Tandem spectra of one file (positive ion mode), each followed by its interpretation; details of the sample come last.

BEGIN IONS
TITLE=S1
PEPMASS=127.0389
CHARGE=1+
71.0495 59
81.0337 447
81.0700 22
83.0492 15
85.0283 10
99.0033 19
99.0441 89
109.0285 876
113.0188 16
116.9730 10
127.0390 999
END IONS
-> The ion is C6H7O3+. (p = 1.00). It comes off at 1.6 min.
Peak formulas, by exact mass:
- m/z 71.0495 C4H7O+ (loss of C2O2)
- m/z 81.0337 C5H5O+ (loss of CH2O2)
- m/z 99.0441 C5H7O2+ (loss of CO)
- m/z 109.0285 C6H5O2+ (loss of H2O)
- m/z 127.0390 C6H7O3+ precursor

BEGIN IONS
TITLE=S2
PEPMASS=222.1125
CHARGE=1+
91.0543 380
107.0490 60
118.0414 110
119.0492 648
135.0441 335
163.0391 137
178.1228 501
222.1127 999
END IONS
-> The ion is C12H16NO3+. (p = 1.00). It comes off at 2.4 min.
Peak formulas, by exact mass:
- m/z 91.0543 C7H7+
- m/z 107.0490 C7H7O+
- m/z 118.0414 C8H6O+•
- m/z 119.0492 C8H7O+
- m/z 135.0441 C8H7O2+ (loss of C4H9NO)
- m/z 163.0391 C9H7O3+ (loss of C3H9N)
- m/z 178.1228 C11H16NO+ (loss of CO2)
- m/z 222.1127 C12H16NO3+ precursor

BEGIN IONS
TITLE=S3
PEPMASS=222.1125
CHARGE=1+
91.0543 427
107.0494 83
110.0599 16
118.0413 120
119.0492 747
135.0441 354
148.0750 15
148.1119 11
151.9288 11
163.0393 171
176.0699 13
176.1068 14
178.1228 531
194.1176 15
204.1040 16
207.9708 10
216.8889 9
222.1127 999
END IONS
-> The ion is C12H16NO3+. (p = 1.00). It comes off at 1.9 min.
Peak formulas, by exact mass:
- m/z 91.0543 C7H7+
- m/z 107.0494 C7H7O+
- m/z 118.0413 C8H6O+•
- m/z 119.0492 C8H7O+
- m/z 135.0441 C8H7O2+ (loss of C4H9NO)
- m/z 163.0393 C9H7O3+ (loss of C3H9N)
- m/z 178.1228 C11H16NO+ (loss of CO2)
- m/z 222.1127 C12H16NO3+ precursor

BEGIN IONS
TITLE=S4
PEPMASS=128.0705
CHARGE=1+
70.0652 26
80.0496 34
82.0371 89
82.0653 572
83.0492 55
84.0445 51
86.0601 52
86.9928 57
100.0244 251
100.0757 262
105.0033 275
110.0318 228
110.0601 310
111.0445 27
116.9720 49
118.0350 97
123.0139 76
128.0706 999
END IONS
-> The ion is C6H10NO2+. (p = 0.97). It comes off at 1.7 min.
Peak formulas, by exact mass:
- m/z 70.0652 C4H8N+ (loss of C2H2O2)
- m/z 80.0496 C5H6N+ (loss of CH4O2)
- m/z 82.0653 C5H8N+ (loss of CH2O2)
- m/z 83.0492 C5H7O+ (loss of CH3NO)
- m/z 84.0445 C4H6NO+ (loss of C2H4O)
- m/z 86.0601 C4H8NO+ (loss of C2H2O)
- m/z 100.0757 C5H10NO+ (loss of CO)
- m/z 110.0601 C6H8NO+ (loss of H2O)
- m/z 111.0445 C6H7O2+ (loss of NH3)
- m/z 128.0706 C6H10NO2+ precursor

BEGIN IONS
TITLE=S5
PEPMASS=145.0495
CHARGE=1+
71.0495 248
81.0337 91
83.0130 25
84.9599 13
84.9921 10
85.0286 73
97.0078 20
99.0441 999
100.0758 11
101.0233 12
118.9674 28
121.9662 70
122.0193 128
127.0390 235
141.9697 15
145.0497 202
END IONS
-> The ion is C6H9O4+. (p = 1.00). It comes off at 1.9 min.
Peak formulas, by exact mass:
- m/z 71.0495 C4H7O+ (loss of C2H2O3)
- m/z 81.0337 C5H5O+ (loss of CH2O2 + H2O)
- m/z 85.0286 C4H5O2+ (loss of C2H4O2)
- m/z 99.0441 C5H7O2+ (loss of CH2O2)
- m/z 127.0390 C6H7O3+ (loss of H2O)
- m/z 145.0497 C6H9O4+ precursor

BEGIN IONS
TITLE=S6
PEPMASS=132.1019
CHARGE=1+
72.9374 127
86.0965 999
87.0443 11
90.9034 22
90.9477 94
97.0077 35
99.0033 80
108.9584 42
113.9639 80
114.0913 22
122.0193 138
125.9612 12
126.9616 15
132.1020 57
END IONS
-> Likely formula C6H13NO2 ([M+H]+, ion C6H14NO2+). (p = 0.98). It comes off at 1.8 min.
Peak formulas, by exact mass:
- m/z 86.0965 C5H12N+ (loss of CH2O2)
- m/z 132.1020 C6H14NO2+ precursor
Chance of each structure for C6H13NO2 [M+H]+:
- Leucine, CC(C)CC(N)C(=O)O 0.22
- Isoleucine, CCC(C)C(N)C(=O)O 0.12
- Norleucine, CCCCC(N)C(=O)O 0.05
- other 0.61

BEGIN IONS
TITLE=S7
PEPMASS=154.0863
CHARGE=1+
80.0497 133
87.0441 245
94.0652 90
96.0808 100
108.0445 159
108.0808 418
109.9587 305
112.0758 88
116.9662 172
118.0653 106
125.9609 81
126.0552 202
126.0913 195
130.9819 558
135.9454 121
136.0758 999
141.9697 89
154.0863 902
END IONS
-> The ion is C8H12NO2+. (p = 1.00). It comes off at 2.2 min.
Peak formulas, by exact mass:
- m/z 80.0497 C5H6N+ (loss of C3H6O2)
- m/z 87.0441 C4H7O2+ (loss of C4H5N)
- m/z 94.0652 C6H8N+ (loss of C2H4O2)
- m/z 96.0808 C6H10N+ (loss of C2H2O2)
- m/z 108.0445 C6H6NO+ (loss of C2H6O)
- m/z 108.0808 C7H10N+ (loss of CH2O2)
- m/z 112.0758 C6H10NO+ (loss of C2H2O)
- m/z 118.0653 C8H8N+ (loss of 2 H2O)
- m/z 126.0552 C6H8NO2+ (loss of C2H4)
- m/z 126.0913 C7H12NO+ (loss of CO)
- m/z 136.0758 C8H10NO+ (loss of H2O)
- m/z 154.0863 C8H12NO2+ precursor

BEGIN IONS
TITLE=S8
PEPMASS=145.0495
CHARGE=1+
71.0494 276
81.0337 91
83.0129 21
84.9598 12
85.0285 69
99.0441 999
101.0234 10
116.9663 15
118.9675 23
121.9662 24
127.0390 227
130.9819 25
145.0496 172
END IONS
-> The ion is C6H9O4+. (p = 1.00). It comes off at 1.8 min.
Peak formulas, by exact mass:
- m/z 71.0494 C4H7O+ (loss of C2H2O3)
- m/z 81.0337 C5H5O+ (loss of CH2O2 + H2O)
- m/z 85.0285 C4H5O2+ (loss of C2H4O2)
- m/z 99.0441 C5H7O2+ (loss of CH2O2)
- m/z 127.0390 C6H7O3+ (loss of H2O)
- m/z 145.0496 C6H9O4+ precursor

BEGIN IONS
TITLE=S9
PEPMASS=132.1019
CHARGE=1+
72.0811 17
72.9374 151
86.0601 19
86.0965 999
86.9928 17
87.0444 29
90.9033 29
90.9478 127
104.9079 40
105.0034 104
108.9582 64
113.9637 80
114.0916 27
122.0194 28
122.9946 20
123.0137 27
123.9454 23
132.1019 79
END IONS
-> Likely formula C6H13NO2 ([M+H]+, ion C6H14NO2+). (p = 0.96). It comes off at 1.7 min.
Peak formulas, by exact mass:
- m/z 86.0965 C5H12N+ (loss of CH2O2)
- m/z 132.1019 C6H14NO2+ precursor
Chance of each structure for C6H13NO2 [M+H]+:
- Leucine, CC(C)CC(N)C(=O)O 0.22
- Isoleucine, CCC(C)C(N)C(=O)O 0.12
- Norleucine, CCCCC(N)C(=O)O 0.05
- other 0.61

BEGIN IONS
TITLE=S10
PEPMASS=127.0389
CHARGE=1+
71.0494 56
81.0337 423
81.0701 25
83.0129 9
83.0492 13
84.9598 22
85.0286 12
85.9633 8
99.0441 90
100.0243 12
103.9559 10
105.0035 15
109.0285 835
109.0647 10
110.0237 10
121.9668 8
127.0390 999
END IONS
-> The ion is C6H7O3+. (p = 1.00). It comes off at 1.9 min.
Peak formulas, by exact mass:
- m/z 71.0494 C4H7O+ (loss of C2O2)
- m/z 81.0337 C5H5O+ (loss of CH2O2)
- m/z 99.0441 C5H7O2+ (loss of CO)
- m/z 109.0285 C6H5O2+ (loss of H2O)
- m/z 127.0390 C6H7O3+ precursor

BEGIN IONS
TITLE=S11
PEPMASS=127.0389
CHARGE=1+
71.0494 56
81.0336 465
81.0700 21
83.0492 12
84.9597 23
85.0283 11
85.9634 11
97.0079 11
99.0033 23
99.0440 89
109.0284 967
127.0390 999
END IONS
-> The ion is C6H7O3+. (p = 1.00). It comes off at 2.2 min.
Peak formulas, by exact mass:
- m/z 71.0494 C4H7O+ (loss of C2O2)
- m/z 81.0336 C5H5O+ (loss of CH2O2)
- m/z 99.0440 C5H7O2+ (loss of CO)
- m/z 109.0284 C6H5O2+ (loss of H2O)
- m/z 127.0390 C6H7O3+ precursor

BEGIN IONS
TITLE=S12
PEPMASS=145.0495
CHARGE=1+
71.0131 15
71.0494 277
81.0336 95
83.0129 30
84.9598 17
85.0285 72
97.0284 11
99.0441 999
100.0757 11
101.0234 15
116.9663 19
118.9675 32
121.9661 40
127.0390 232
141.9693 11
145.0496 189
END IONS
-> The ion is C6H9O4+. (p = 1.00). It comes off at 2.2 min.
Peak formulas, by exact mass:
- m/z 71.0494 C4H7O+ (loss of C2H2O3)
- m/z 81.0336 C5H5O+ (loss of CH2O2 + H2O)
- m/z 85.0285 C4H5O2+ (loss of C2H4O2)
- m/z 99.0441 C5H7O2+ (loss of CH2O2)
- m/z 127.0390 C6H7O3+ (loss of H2O)
- m/z 145.0496 C6H9O4+ precursor

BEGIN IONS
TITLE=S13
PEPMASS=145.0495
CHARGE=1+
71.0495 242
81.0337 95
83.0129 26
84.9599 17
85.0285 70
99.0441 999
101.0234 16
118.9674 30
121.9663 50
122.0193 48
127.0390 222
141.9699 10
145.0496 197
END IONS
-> The ion is C6H9O4+. (p = 1.00). It comes off at 2.1 min.
Peak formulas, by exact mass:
- m/z 71.0495 C4H7O+ (loss of C2H2O3)
- m/z 81.0337 C5H5O+ (loss of CH2O2 + H2O)
- m/z 85.0285 C4H5O2+ (loss of C2H4O2)
- m/z 99.0441 C5H7O2+ (loss of CH2O2)
- m/z 127.0390 C6H7O3+ (loss of H2O)
- m/z 145.0496 C6H9O4+ precursor

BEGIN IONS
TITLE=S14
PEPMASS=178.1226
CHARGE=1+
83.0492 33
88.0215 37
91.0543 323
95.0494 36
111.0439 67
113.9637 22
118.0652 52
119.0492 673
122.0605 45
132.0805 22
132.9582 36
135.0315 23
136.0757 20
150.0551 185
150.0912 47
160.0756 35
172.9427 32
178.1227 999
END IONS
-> The ion is C11H16NO+. (p = 1.00). It comes off at 1.6 min.
Peak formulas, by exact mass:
- m/z 83.0492 C5H7O+ (loss of C6H9N)
- m/z 91.0543 C7H7+ (loss of C4H9NO)
- m/z 95.0494 C6H7O+ (loss of C5H9N)
- m/z 118.0652 C8H8N+ (loss of C3H8O)
- m/z 119.0492 C8H7O+ (loss of C3H9N)
- m/z 122.0605 C7H8NO+ (loss of C4H8)
- m/z 150.0912 C9H12NO+ (loss of C2H4)
- m/z 178.1227 C11H16NO+ precursor

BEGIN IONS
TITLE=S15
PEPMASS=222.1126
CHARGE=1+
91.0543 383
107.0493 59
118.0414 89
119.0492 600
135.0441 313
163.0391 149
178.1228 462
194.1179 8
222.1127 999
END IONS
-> The ion is C12H16NO3+. (p = 1.00). It comes off at 2.1 min.
Peak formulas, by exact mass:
- m/z 91.0543 C7H7+
- m/z 107.0493 C7H7O+
- m/z 118.0414 C8H6O+•
- m/z 119.0492 C8H7O+
- m/z 135.0441 C8H7O2+ (loss of C4H9NO)
- m/z 163.0391 C9H7O3+ (loss of C3H9N)
- m/z 178.1228 C11H16NO+ (loss of CO2)
- m/z 222.1127 C12H16NO3+ precursor

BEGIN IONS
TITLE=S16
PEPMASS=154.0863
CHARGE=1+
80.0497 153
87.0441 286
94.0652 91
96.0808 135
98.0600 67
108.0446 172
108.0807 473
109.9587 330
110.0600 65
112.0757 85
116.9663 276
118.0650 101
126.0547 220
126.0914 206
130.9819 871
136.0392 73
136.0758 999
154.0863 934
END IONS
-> The ion is C8H12NO2+. (p = 1.00). It comes off at 2.0 min.
Peak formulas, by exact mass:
- m/z 80.0497 C5H6N+ (loss of C3H6O2)
- m/z 87.0441 C4H7O2+ (loss of C4H5N)
- m/z 94.0652 C6H8N+ (loss of C2H4O2)
- m/z 96.0808 C6H10N+ (loss of C2H2O2)
- m/z 98.0600 C5H8NO+ (loss of C3H4O)
- m/z 108.0446 C6H6NO+ (loss of C2H6O)
- m/z 108.0807 C7H10N+ (loss of CH2O2)
- m/z 110.0600 C6H8NO+ (loss of C2H4O)
- m/z 112.0757 C6H10NO+ (loss of C2H2O)
- m/z 118.0650 C8H8N+ (loss of 2 H2O)
- m/z 126.0547 C6H8NO2+ (loss of C2H4)
- m/z 126.0914 C7H12NO+ (loss of CO)
- m/z 136.0758 C8H10NO+ (loss of H2O)
- m/z 154.0863 C8H12NO2+ precursor

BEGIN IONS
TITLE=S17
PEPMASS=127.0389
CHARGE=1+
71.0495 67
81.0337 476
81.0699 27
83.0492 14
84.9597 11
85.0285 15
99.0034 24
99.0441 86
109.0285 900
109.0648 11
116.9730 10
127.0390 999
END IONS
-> The ion is C6H7O3+. (p = 1.00). It comes off at 1.8 min.
Peak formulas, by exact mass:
- m/z 71.0495 C4H7O+ (loss of C2O2)
- m/z 81.0337 C5H5O+ (loss of CH2O2)
- m/z 99.0441 C5H7O2+ (loss of CO)
- m/z 109.0285 C6H5O2+ (loss of H2O)
- m/z 127.0390 C6H7O3+ precursor

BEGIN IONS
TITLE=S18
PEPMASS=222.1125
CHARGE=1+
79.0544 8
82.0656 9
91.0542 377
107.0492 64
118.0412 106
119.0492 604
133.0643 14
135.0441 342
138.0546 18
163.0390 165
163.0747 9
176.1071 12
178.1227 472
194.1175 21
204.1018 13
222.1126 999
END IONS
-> The ion is C12H16NO3+. (p = 1.00). It comes off at 1.8 min.
Peak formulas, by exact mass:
- m/z 91.0542 C7H7+
- m/z 107.0492 C7H7O+
- m/z 118.0412 C8H6O+•
- m/z 119.0492 C8H7O+
- m/z 135.0441 C8H7O2+ (loss of C4H9NO)
- m/z 163.0390 C9H7O3+ (loss of C3H9N)
- m/z 178.1227 C11H16NO+ (loss of CO2)
- m/z 222.1126 C12H16NO3+ precursor

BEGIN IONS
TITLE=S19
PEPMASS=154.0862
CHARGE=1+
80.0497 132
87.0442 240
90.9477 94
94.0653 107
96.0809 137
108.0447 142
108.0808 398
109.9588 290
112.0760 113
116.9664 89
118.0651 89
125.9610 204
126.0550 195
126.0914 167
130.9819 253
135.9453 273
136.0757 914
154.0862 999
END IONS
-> The ion is C8H12NO2+. (p = 0.99). It comes off at 2.4 min.
Peak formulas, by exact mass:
- m/z 80.0497 C5H6N+ (loss of C3H6O2)
- m/z 87.0442 C4H7O2+ (loss of C4H5N)
- m/z 94.0653 C6H8N+ (loss of C2H4O2)
- m/z 96.0809 C6H10N+ (loss of C2H2O2)
- m/z 108.0447 C6H6NO+ (loss of C2H6O)
- m/z 108.0808 C7H10N+ (loss of CH2O2)
- m/z 112.0760 C6H10NO+ (loss of C2H2O)
- m/z 118.0651 C8H8N+ (loss of 2 H2O)
- m/z 126.0550 C6H8NO2+ (loss of C2H4)
- m/z 126.0914 C7H12NO+ (loss of CO)
- m/z 136.0757 C8H10NO+ (loss of H2O)
- m/z 154.0862 C8H12NO2+ precursor

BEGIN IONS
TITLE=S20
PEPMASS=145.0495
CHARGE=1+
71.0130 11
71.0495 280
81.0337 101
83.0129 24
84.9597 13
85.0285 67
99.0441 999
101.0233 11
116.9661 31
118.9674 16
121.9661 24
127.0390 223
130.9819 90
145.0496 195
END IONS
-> The ion is C6H9O4+. (p = 1.00). It comes off at 1.6 min.
Peak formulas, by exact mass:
- m/z 71.0495 C4H7O+ (loss of C2H2O3)
- m/z 81.0337 C5H5O+ (loss of CH2O2 + H2O)
- m/z 85.0285 C4H5O2+ (loss of C2H4O2)
- m/z 99.0441 C5H7O2+ (loss of CH2O2)
- m/z 127.0390 C6H7O3+ (loss of H2O)
- m/z 145.0496 C6H9O4+ precursor

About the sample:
MS platform: Q Exactive
Run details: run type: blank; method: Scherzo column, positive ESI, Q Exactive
Study: Tomato Endophyte Positive Mode
Tags: Tomato, Endophyte
